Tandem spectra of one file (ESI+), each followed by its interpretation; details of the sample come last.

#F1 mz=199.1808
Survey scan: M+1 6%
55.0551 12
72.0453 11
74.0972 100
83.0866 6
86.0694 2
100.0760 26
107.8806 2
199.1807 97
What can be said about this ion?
C11H23N2O+; most likely C11H22N2O as [M+H]+. No structure assigned. Likely class: Organic carbonic acids and derivatives. Confidence 0.96. Retention 3.1 min.
Ranked candidates for C11H22N2O [M+H]+: 3-cyclohexyl-1,1-diethylurea, CCN(CC)C(=O)NC1CCCCC1: 20% | other: 80%
Peak formulas, by exact mass: 55.0551 C4H7+ (C7H16N2O lost) | 72.0453 C3H6NO+ (C8H17N lost) | 74.0972 C4H12N+ (C7H11NO lost) | 83.0866 C6H11+ (C5H12N2O lost) | 100.0760 C5H10NO+ (C6H13N lost) | 199.1807 C11H23N2O+ (precursor)

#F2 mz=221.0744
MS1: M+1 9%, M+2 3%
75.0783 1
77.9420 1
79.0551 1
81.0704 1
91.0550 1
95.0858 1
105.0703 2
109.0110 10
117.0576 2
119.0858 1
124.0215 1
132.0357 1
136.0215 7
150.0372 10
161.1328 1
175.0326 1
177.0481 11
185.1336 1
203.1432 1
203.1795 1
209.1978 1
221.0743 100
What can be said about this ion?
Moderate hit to 2-(4-Morpholinyl)benzothiazole, c1ccc2sc(N3CCOCC3)nc2c1; C11H12N2OS as [M+H]+. The formula is firmer than the structure. Retention 3.3 min.
Peak formulas, by exact mass: 79.0551 C6H7+ (C5H6N2OS lost) | 81.0704 C6H9+ (C5H4N2OS lost) | 91.0550 C7H7+ (C4H6N2OS lost) | 105.0703 C8H9+ (C3H4N2OS lost) | 109.0110 C6H5S+ (C5H8N2O lost) | 117.0576 C8H7N+• | 119.0858 C9H11+ (C2H2N2OS lost) | 124.0215 C6H6NS+ (C5H7NO lost) | 136.0215 C7H6NS+ (C4H7NO lost) | 150.0372 C8H8NS+ (C3H5NO lost) | 175.0326 C9H7N2S+ (C2H6O lost) | 177.0481 C9H9N2S+ (C2H4O lost) | 221.0743 C11H13N2OS+ (precursor)

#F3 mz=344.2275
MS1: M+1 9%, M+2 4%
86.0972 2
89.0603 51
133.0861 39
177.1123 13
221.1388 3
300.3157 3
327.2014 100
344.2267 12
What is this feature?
[M+NH4]+ of C14H30O8: heptaethylene glycol, OCCOCCOCCOCCOCCOCCOCCO. Confidence 0.93. Retention 3.5 min.
Ranked candidates for C14H30O8 [M+NH4]+: heptaethylene glycol, OCCOCCOCCOCCOCCOCCOCCO: 93% | other: 7%
Peak formulas, by exact mass: 89.0603 C4H9O2+ | 133.0861 C6H13O3+ | 177.1123 C8H17O4+ (C6H17NO4 lost) | 327.2014 C14H31O8+ (NH3 lost) | 344.2267 C14H34NO8+ (precursor)

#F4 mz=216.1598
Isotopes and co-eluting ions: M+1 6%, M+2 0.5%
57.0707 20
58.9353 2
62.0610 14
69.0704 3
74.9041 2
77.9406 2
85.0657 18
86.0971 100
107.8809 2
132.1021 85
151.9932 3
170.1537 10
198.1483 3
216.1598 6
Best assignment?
C11H22NO3+; most likely C11H21NO3 as [M+H]+. No structure assigned. Confidence 0.98. Retention 3.2 min.
Ranked candidates for C11H21NO3 [M+H]+: 4-methyl-2-(3-methylbutanoylamino)pentanoic acid, CC(C)CC(=O)NC(CC(C)C)C(=O)O (in silico): 5% | 4-methyl-2-(2-methylbutanoylamino)pentanoic acid, CCC(C)C(=O)NC(CC(C)C)C(=O)O: 5% | other: 90%
Peak formulas, by exact mass: 57.0707 C4H9+ (C7H13NO3 lost) | 62.0610 C2H8NO+ (C9H14O2 lost) | 85.0657 C5H9O+ (C6H13NO2 lost) | 86.0971 C5H12N+ (C6H10O3 lost) | 132.1021 C6H14NO2+ (C5H8O lost) | 170.1537 C10H20NO+ (CH2O2 lost) | 216.1598 C11H22NO3+ (precursor)

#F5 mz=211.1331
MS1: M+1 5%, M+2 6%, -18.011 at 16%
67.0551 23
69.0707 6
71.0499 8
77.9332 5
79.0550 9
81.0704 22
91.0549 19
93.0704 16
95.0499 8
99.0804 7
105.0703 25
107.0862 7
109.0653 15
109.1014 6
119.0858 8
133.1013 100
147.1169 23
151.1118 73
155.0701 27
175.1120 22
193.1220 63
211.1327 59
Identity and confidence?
C12H18O3, seen as [M+H]+. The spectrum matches Jasmonic acid, CCC=CCC1C(=O)CCC1CC(=O)O (MSI level 2). Retention 3.7 min.
Peak formulas, by exact mass: 79.0550 C6H7+ (C6H12O3 lost) | 81.0704 C6H9+ (C6H10O3 lost) | 91.0549 C7H7+ (C5H12O3 lost) | 93.0704 C7H9+ (C5H10O3 lost) | 105.0703 C8H9+ (C4H10O3 lost) | 107.0862 C8H11+ (C4H8O3 lost) | 109.0653 C7H9O+ (C5H10O2 lost) | 119.0858 C9H11+ (C3H8O3 lost) | 133.1013 C10H13+ (C2H6O3 lost) | 147.1169 C11H15+ (CH2O2 + H2O lost) | 151.1118 C10H15O+ (C2H4O2 lost) | 155.0701 C8H11O3+ (C4H8 lost) | 175.1120 C12H15O+ (2 H2O lost) | 193.1220 C12H17O2+ (H2O lost) | 211.1327 C12H19O3+ (precursor)

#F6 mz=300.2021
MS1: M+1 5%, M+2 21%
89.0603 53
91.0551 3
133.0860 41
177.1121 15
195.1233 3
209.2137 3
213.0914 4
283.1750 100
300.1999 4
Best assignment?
[M+NH4]+ of C12H26O7: Hexaethylene glycol, OCCOCCOCCOCCOCCOCCO. Likely class: Organooxygen compounds. Confidence 0.93. Retention 3.5 min.
Ranked candidates for C12H26O7 [M+NH4]+: Hexaethylene glycol, OCCOCCOCCOCCOCCOCCO: 93% | other: 7%
Peak formulas, by exact mass: 89.0603 C4H9O2+ | 133.0860 C6H13O3+ (C6H17NO4 lost) | 283.1750 C12H27O7+ (NH3 lost) | 300.1999 C12H30NO7+ (precursor)

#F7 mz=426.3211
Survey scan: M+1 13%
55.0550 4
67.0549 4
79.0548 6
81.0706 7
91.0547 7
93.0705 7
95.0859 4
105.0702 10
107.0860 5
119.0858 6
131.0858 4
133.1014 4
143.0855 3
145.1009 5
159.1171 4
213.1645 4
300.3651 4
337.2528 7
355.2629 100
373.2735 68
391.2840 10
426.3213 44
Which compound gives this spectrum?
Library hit: cholic acid; C24H40O5; [M+NH4]+; C12CC(O)CCC1(C)C1CC(O)C3(C)C(C(C)CCC(=O)O)CCC3C1C(O)C2. Retention 3.9 min.
Peak formulas, by exact mass: 55.0550 C4H7+ | 67.0549 C5H7+ | 79.0548 C6H7+ | 81.0706 C6H9+ | 91.0547 C7H7+ | 93.0705 C7H9+ | 95.0859 C7H11+ | 105.0702 C8H9+ | 107.0860 C8H11+ | 119.0858 C9H11+ | 131.0858 C10H11+ | 133.1014 C10H13+ | 143.0855 C11H11+ | 145.1009 C11H13+ | 159.1171 C12H15+ | 213.1645 C16H21+ | 337.2528 C24H33O+ (H11NO4 lost) | 355.2629 C24H35O2+ (H9NO3 lost) | 373.2735 C24H37O3+ (2 H2O + NH3 lost) | 426.3213 C24H44NO5+ (precursor)

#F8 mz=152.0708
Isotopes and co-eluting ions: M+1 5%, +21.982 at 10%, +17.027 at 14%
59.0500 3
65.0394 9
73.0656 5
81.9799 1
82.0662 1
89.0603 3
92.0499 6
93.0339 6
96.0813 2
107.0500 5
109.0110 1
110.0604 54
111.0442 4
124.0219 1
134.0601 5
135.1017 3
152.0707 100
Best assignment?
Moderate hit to Acetaminophen, CC(=O)Nc1ccc(O)cc1; C8H9NO2 as [M+H]+. The formula is firmer than the structure. Could also be 2-Acetamidophenol (CC(=O)Nc1ccccc1O). Retention 3.9 min.
Peak formulas, by exact mass: 65.0394 C5H5+ (C3H5NO2 lost) | 82.0662 C5H8N+ (C3H2O2 lost) | 92.0499 C6H6N+ (C2H4O2 lost) | 93.0339 C6H5O+ (C2H5NO lost) | 110.0604 C6H8NO+ (C2H2O lost) | 111.0442 C6H7O2+ (C2H3N lost) | 134.0601 C8H8NO+ (H2O lost) | 152.0707 C8H10NO2+ (precursor)

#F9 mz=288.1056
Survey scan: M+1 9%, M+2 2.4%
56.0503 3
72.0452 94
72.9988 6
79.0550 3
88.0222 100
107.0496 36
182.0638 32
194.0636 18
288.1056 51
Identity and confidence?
C16H18NO2S+; most likely C16H17NO2S as [M+H]+. No structure assigned. Confidence 0.79. Retention 3.0 min.
Ranked candidates for C16H17NO2S [M+H]+: CN(C)C(=S)Oc1ccc(Cc2ccccc2O)cc1 (in silico): 20% | other: 80%
Peak formulas, by exact mass: 72.0452 C3H6NO+ | 88.0222 C3H6NS+ | 107.0496 C7H7O+ (C9H11NOS lost) | 182.0638 C9H12NOS+ (C7H6O lost) | 194.0636 C10H12NOS+ (C6H6O lost) | 288.1056 C16H18NO2S+ (precursor)

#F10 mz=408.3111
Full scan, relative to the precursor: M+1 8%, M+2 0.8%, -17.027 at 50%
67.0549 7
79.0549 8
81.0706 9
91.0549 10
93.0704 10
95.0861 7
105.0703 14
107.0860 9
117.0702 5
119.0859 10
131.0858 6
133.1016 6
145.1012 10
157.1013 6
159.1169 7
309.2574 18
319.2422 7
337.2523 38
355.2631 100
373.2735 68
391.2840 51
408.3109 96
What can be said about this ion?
C24H42NO4+; most likely C24H38O4 as [M+NH4]+. No structure assigned. Confidence 0.81. Retention 3.1 min.
Ranked candidates for C24H38O4 [M+NH4]+: 7alpha-hydroxy-3-oxo-5beta-cholan-24-oate, CC(CCC(=O)O)C1CCC2C3C(O)CC4CC(=O)CCC4(C)C3CCC12C: 24% | 12alpha-hydroxy-3-oxo-5beta-cholan-24-oate, CC(CCC(=O)O)C1CCC2C3CCC4CC(=O)CCC4(C)C3CC(O)C12C: 22% | CC(CCC(=O)O)C1CCC2C3CC(=O)C4CC(O)CCC4(C)C3CCC12C: 11% | 1alpha-Hydroxy-3-oxo-5beta-cholan-24-oic Acid, CC(CCC(=O)O)C1CCC2C3CCC4CC(=O)CC(O)C4(C)C3CCC12C: 4% | 7-Ketoisodeoxycholic acid, CC(CCC(=O)O)C1CCC2C3C(=O)CC4CCCCC4(C)C3CC(O)C12C: 4% | other: 35%
Peak formulas, by exact mass: 67.0549 C5H7+ | 79.0549 C6H7+ | 81.0706 C6H9+ | 91.0549 C7H7+ | 93.0704 C7H9+ | 95.0861 C7H11+ | 105.0703 C8H9+ | 107.0860 C8H11+ | 117.0702 C9H9+ | 119.0859 C9H11+ | 131.0858 C10H11+ | 133.1016 C10H13+ | 145.1012 C11H13+ | 157.1013 C12H13+ | 159.1169 C12H15+ | 309.2574 C23H33+ (CH9NO4 lost) | 319.2422 C24H31+ (H11NO4 lost) | 337.2523 C24H33O+ (H9NO3 lost) | 355.2631 C24H35O2+ (2 H2O + NH3 lost) | 373.2735 C24H37O3+ (H2O + NH3 lost) | 391.2840 C24H39O4+ (NH3 lost) | 408.3109 C24H42NO4+ (precursor)

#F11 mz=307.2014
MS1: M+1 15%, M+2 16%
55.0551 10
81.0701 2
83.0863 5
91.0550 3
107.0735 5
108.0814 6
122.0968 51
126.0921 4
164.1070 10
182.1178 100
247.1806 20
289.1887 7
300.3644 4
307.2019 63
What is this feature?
Best ion formula, uncertain: C17H27N2O3+. Confidence 0.51. Retention 3.4 min.
Peak formulas, by exact mass: 55.0551 C4H7+ | 83.0863 C6H11+ | 108.0814 C7H10N+ (C10H17NO3 lost) | 122.0968 C8H12N+ (C9H15NO3 lost) | 164.1070 C10H14NO+ (C7H13NO2 lost) | 182.1178 C10H16NO2+ (C7H11NO lost) | 247.1806 C15H23N2O+ (C2H4O2 lost) | 307.2019 C17H27N2O3+ (precursor)

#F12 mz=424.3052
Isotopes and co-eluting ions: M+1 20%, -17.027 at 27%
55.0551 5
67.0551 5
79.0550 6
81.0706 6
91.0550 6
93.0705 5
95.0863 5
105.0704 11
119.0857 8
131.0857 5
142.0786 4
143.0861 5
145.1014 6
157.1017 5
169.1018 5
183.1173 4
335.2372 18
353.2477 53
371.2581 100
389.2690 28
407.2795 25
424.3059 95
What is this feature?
Level 3: C24H38O5 | [M+NH4]+ | 3-Dehydrocholic acid or isomer | C(=O)(O)CCC(C)C1CCC2C3C(O)CC4CC(=O)CCC4(C)C3CC(O)C12C. Retention 3.4 min.
Peak formulas, by exact mass: 55.0551 C4H7+ | 67.0551 C5H7+ | 79.0550 C6H7+ | 81.0706 C6H9+ | 93.0705 C7H9+ | 95.0863 C7H11+ | 105.0704 C8H9+ | 119.0857 C9H11+ | 131.0857 C10H11+ | 143.0861 C11H11+ | 145.1014 C11H13+ | 157.1017 C12H13+ | 169.1018 C13H13+ | 183.1173 C14H15+ | 335.2372 C24H31O+ (H11NO4 lost) | 353.2477 C24H33O2+ (H9NO3 lost) | 371.2581 C24H35O3+ (2 H2O + NH3 lost) | 424.3059 C24H42NO5+ (precursor)

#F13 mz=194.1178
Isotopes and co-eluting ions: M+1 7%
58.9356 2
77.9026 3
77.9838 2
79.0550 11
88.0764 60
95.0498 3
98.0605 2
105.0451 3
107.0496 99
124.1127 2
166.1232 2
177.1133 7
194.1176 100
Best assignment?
C11H16NO2+; most likely C11H15NO2 as [M+H]+. No structure assigned. Confidence 0.94. Retention 3.2 min.
Ranked candidates for C11H15NO2 [M+H]+: 2-(morpholin-4-ylmethyl)phenol, Oc1ccccc1CN1CCOCC1: 14% | other: 86%
Peak formulas, by exact mass: 79.0550 C6H7+ (C5H9NO2 lost) | 88.0764 C4H10NO+ (C7H6O lost) | 107.0496 C7H7O+ (C4H9NO lost) | 194.1176 C11H16NO2+ (precursor)

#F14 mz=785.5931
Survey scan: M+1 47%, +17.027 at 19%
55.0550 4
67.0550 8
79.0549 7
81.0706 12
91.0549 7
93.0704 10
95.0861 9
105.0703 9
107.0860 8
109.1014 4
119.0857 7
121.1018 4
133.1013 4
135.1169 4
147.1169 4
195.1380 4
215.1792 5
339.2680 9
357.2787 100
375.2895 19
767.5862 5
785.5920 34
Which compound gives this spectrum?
The ion is C48H81O8+. Confidence 1.00. Retention 3.4 min.
Ranked candidates for C24H40O4 [2M+H]+: Deoxycholic acid, CC(CCC(=O)O)C1CCC2C3CCC4CC(O)CCC4(C)C3CC(O)C12C: 30% | ChenoDeoxyCholic acid, CC(CCC(=O)O)C1CCC2C3C(O)CC4CC(O)CCC4(C)C3CCC12C: 4% | other: 66%
Peak formulas, by exact mass: 67.0550 C5H7+ | 79.0549 C6H7+ | 81.0706 C6H9+ | 91.0549 C7H7+ | 93.0704 C7H9+ | 95.0861 C7H11+ | 105.0703 C8H9+ | 107.0860 C8H11+ | 119.0857 C9H11+ | 133.1013 C10H13+ | 135.1169 C10H15+ | 195.1380 C12H19O2+ | 215.1792 C16H23+ | 339.2680 C24H35O+ | 357.2787 C24H37O2+ | 375.2895 C24H39O3+ | 767.5862 C48H79O7+ (H2O lost) | 785.5920 C48H81O8+ (precursor)

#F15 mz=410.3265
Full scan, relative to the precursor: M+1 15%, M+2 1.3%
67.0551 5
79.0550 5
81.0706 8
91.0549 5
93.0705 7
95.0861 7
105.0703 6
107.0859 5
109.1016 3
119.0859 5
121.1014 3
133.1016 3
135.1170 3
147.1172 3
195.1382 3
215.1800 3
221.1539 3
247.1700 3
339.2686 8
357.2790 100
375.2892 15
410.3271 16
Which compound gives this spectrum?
[M+NH4]+ of ChenoDeoxyCholic acid (C24H40O4); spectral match. C12CCC(C(C)CCC(=O)O)C1(C)CCC1C2C(O)CC2CC(O)CCC21C Ambiguous: Deoxycholic acid (CC(CCC(=O)O)C1CCC2C3CCC4CC(O)CCC4(C)C3CC(O)C12C) fits too. Retention 3.3 min.
Peak formulas, by exact mass: 67.0551 C5H7+ | 79.0550 C6H7+ | 81.0706 C6H9+ | 91.0549 C7H7+ | 93.0705 C7H9+ | 95.0861 C7H11+ | 105.0703 C8H9+ | 107.0859 C8H11+ | 109.1016 C8H13+ | 119.0859 C9H11+ | 121.1014 C9H13+ | 133.1016 C10H13+ | 135.1170 C10H15+ | 147.1172 C11H15+ | 195.1382 C12H19O2+ | 215.1800 C16H23+ (C8H21NO4 lost) | 221.1539 C14H21O2+ (C10H23NO2 lost) | 339.2686 C24H35O+ (H9NO3 lost) | 357.2790 C24H37O2+ (2 H2O + NH3 lost) | 375.2892 C24H39O3+ (H2O + NH3 lost) | 410.3271 C24H44NO4+ (precursor)

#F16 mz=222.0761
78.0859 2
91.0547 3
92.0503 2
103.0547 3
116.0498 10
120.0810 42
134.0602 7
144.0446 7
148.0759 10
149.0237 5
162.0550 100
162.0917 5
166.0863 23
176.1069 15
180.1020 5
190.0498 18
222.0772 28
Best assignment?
The ion is C11H12NO4+. Confidence 0.96. Retention 3.5 min.
Ranked candidates for C11H11NO4 [M+H]+: 2-(oxaldehydoylamino)-3-phenylpropanoic acid, O=CC(=O)NC(Cc1ccccc1)C(=O)O: 45% | other: 55%
Peak formulas, by exact mass: 116.0498 C8H6N+ (C3H6O4 lost) | 120.0810 C8H10N+ (C3H2O4 lost) | 134.0602 C8H8NO+ (C3H4O3 lost) | 144.0446 C9H6NO+ (C2H6O3 lost) | 148.0759 C9H10NO+ (C2H2O3 lost) | 149.0237 C8H5O3+ (C3H7NO lost) | 162.0550 C9H8NO2+ (C2H4O2 lost) | 166.0863 C9H12NO2+ (C2O2 lost) | 190.0498 C10H8NO3+ (CH4O lost) | 222.0772 C11H12NO4+ (precursor)

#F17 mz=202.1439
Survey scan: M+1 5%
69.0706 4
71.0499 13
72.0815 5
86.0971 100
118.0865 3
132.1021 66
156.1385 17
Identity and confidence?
C10H20NO3+; most likely C10H19NO3 as [M+H]+. No structure assigned. Confidence 1.00. Retention 3.3 min.
Peak formulas, by exact mass: 71.0499 C4H7O+ (C6H13NO2 lost) | 72.0815 C4H10N+ (C6H10O3 lost) | 86.0971 C5H12N+ (C5H8O3 lost) | 132.1021 C6H14NO2+ (C4H6O lost) | 156.1385 C9H18NO+ (CH2O2 lost)

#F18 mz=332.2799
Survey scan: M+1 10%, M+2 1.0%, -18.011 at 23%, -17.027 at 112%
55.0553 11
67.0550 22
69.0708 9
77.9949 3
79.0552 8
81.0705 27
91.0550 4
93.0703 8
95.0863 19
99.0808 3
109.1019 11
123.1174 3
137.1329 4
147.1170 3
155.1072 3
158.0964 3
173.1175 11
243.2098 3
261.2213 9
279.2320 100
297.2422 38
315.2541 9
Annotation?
C18H38NO4+; most likely C18H34O4 as [M+NH4]+. No structure assigned. Likely class: Fatty Acyls. Confidence 0.94. Retention 3.0 min.
Peak formulas, by exact mass: 55.0553 C4H7+ | 67.0550 C5H7+ | 69.0708 C5H9+ | 79.0552 C6H7+ | 81.0705 C6H9+ | 93.0703 C7H9+ | 95.0863 C7H11+ | 109.1019 C8H13+ | 137.1329 C10H17+ (C8H21NO4 lost) | 173.1175 C9H17O3+ (C9H21NO lost) | 261.2213 C18H29O+ (H9NO3 lost) | 279.2320 C18H31O2+ (2 H2O + NH3 lost) | 297.2422 C18H33O3+ (H2O + NH3 lost) | 315.2541 C18H35O4+ (NH3 lost)

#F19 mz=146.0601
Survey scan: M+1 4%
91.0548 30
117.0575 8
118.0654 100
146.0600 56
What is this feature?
The ion is C9H8NO+. Confidence 1.00. Retention 3.7 min.
Peak formulas, by exact mass: 91.0548 C7H7+ (C2HNO lost) | 118.0654 C8H8N+ (CO lost) | 146.0600 C9H8NO+ (precursor)

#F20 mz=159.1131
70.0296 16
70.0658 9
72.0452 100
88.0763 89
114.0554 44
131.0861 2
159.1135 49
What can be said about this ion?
C7H15N2O2+; most likely C7H14N2O2 as [M+H]+. No structure assigned. Confidence 0.99. Retention 3.5 min.
Ranked candidates for C7H14N2O2 [M+H]+: N-ethylmorpholine-4-carboxamide, CCNC(=O)N1CCOCC1: 35% | other: 65%
Peak formulas, by exact mass: 70.0296 C3H4NO+ (C4H11NO lost) | 70.0658 C4H8N+ (C3H7NO2 lost) | 72.0452 C3H6NO+ (C4H9NO lost) | 88.0763 C4H10NO+ (C3H5NO lost) | 114.0554 C5H8NO2+ (C2H7N lost) | 159.1135 C7H15N2O2+ (precursor)

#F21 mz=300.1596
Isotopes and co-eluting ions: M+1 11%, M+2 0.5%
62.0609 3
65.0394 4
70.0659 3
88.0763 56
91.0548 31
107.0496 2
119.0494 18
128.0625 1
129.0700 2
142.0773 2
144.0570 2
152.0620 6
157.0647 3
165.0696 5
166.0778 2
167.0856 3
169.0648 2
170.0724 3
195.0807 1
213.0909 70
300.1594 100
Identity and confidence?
C18H22NO3+; most likely C18H21NO3 as [M+H]+. No structure assigned. Confidence 0.96. Retention 3.1 min.
Peak formulas, by exact mass: 62.0609 C2H8NO+ | 65.0394 C5H5+ | 70.0659 C4H8N+ | 88.0763 C4H10NO+ | 91.0548 C7H7+ | 119.0494 C8H7O+ (C10H15NO2 lost) | 157.0647 C11H9O+ (C7H13NO2 lost) | 165.0696 C13H9+ (C5H13NO3 lost) | 167.0856 C13H11+ (C5H11NO3 lost) | 213.0909 C14H13O2+ (C4H9NO lost) | 300.1594 C18H22NO3+ (precursor)

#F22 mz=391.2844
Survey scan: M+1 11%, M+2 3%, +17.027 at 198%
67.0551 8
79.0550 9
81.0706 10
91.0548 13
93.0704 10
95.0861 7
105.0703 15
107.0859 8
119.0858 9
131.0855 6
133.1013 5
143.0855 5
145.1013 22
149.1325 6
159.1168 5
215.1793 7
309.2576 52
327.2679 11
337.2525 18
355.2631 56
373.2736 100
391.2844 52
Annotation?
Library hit: 12-Ketolithocholic acid; C24H38O4; [M+H]+; CC(CCC(=O)O)C1CCC2C3CCC4CC(O)CCC4(C)C3CC(=O)C12C. Retention 3.1 min.
Peak formulas, by exact mass: 79.0550 C6H7+ | 81.0706 C6H9+ | 91.0548 C7H7+ | 93.0704 C7H9+ | 95.0861 C7H11+ | 105.0703 C8H9+ | 107.0859 C8H11+ | 119.0858 C9H11+ | 131.0855 C10H11+ | 133.1013 C10H13+ | 143.0855 C11H11+ | 145.1013 C11H13+ | 149.1325 C11H17+ | 159.1168 C12H15+ | 215.1793 C16H23+ (C8H16O4 lost) | 309.2576 C23H33+ (CH6O4 lost) | 327.2679 C23H35O+ (CH2O2 + H2O lost) | 337.2525 C24H33O+ (3 H2O lost) | 355.2631 C24H35O2+ (2 H2O lost) | 373.2736 C24H37O3+ (H2O lost) | 391.2844 C24H39O4+ (precursor)

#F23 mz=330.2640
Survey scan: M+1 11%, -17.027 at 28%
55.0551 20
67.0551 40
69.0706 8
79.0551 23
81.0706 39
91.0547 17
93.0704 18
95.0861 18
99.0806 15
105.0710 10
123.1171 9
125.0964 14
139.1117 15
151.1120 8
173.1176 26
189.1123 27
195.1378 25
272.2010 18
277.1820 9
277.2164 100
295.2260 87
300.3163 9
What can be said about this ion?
C18H36NO4+; most likely C18H32O4 as [M+NH4]+. No structure assigned. Confidence 0.93. Retention 3.0 min.
Peak formulas, by exact mass: 55.0551 C4H7+ | 67.0551 C5H7+ | 69.0706 C5H9+ | 79.0551 C6H7+ | 81.0706 C6H9+ | 91.0547 C7H7+ | 93.0704 C7H9+ | 95.0861 C7H11+ | 99.0806 C6H11O+ | 105.0710 C8H9+ | 123.1171 C9H15+ | 125.0964 C8H13O+ | 139.1117 C9H15O+ (C9H21NO3 lost) | 151.1120 C10H15O+ (C8H21NO3 lost) | 173.1176 C9H17O3+ (C9H19NO lost) | 189.1123 C9H17O4+ (C9H19N lost) | 277.2164 C18H29O2+ (2 H2O + NH3 lost) | 295.2260 C18H31O3+ (H2O + NH3 lost)

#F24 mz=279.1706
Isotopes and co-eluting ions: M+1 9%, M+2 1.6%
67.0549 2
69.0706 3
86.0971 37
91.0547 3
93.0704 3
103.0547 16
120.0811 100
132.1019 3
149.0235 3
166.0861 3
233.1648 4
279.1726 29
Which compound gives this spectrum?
[M+H]+, C15H22N2O3, CC(C)CC(N)C(=O)NC(Cc1ccccc1)C(=O)O, H-Leu-Phe-OH [level 2] Ambiguous: Phenylalanylisoleucine (CCC(C)C(NC(=O)C(N)Cc1ccccc1)C(=O)O) fits too. Retention 3.4 min.
Peak formulas, by exact mass: 69.0706 C5H9+ | 86.0971 C5H12N+ (C10H11NO3 lost) | 103.0547 C8H7+ (C7H16N2O3 lost) | 120.0811 C8H10N+ (C7H13NO3 lost) | 166.0861 C9H12NO2+ (C6H11NO lost) | 279.1726 C15H23N2O3+ (precursor)

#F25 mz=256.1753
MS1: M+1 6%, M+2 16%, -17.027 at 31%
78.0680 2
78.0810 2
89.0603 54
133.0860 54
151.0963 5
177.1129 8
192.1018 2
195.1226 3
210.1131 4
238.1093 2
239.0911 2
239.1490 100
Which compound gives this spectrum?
[M+NH4]+ of C10H22O6: pentaethylene glycol, OCCOCCOCCOCCOCCO. Likely class: Organooxygen compounds. Confidence 0.90. Retention 3.6 min.
Ranked candidates for C10H22O6 [M+NH4]+: pentaethylene glycol, OCCOCCOCCOCCOCCO: 90% | other: 10%
Peak formulas, by exact mass: 89.0603 C4H9O2+ (C6H17NO4 lost) | 133.0860 C6H13O3+ (C4H13NO3 lost) | 151.0963 C6H15O4+ (C4H11NO2 lost) | 177.1129 C8H17O4+ (C2H9NO2 lost) | 239.1490 C10H23O6+ (NH3 lost)

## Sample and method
Organism: Homo sapiens
MS platform: Thermo Q Exactive HF hybrid Orbitrap
Study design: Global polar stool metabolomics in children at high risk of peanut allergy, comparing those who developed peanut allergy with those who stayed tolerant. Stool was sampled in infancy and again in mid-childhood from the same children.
Clinical group: peanut allergic
Material: feces
This injection: allergic infant: Allergic 8 yrs; chromatography: HILIC; SeQuant ZIC-pHILIC (150 x 2.1 mm,5um)
Project: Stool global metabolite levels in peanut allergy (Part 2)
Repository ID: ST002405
